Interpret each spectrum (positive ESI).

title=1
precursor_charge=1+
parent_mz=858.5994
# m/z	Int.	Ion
125.0594	569	C7H9O2+
184.0733	10000	C5H15NO4P+
404.7955	596
480.4533	540
839.5563	723
ID: Fragments are those of a phosphatidylcholine. Mass fits PC 42:8, C50H84NO8P, as [M+H]+.

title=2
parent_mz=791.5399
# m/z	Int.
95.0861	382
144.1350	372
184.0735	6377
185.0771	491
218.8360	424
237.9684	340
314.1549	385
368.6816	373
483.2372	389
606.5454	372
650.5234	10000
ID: Unassigned.

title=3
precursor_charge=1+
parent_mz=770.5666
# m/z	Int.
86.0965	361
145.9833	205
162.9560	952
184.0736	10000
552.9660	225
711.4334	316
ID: Unknown.

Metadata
Species: Homo sapiens
Acquired on: Thermo Q Exactive Orbitrap
This injection: strain: 22Rv1; extract: butanol-methanol 1:1; genotype: THEM6 knockout 2 (CRISPR); material: prostate cancer cells; chromatography: Reversed phase; Acquity CSH C18 (100 x 2.1mm, 1.7um); condition: 22rv1_T6_KO2
Project: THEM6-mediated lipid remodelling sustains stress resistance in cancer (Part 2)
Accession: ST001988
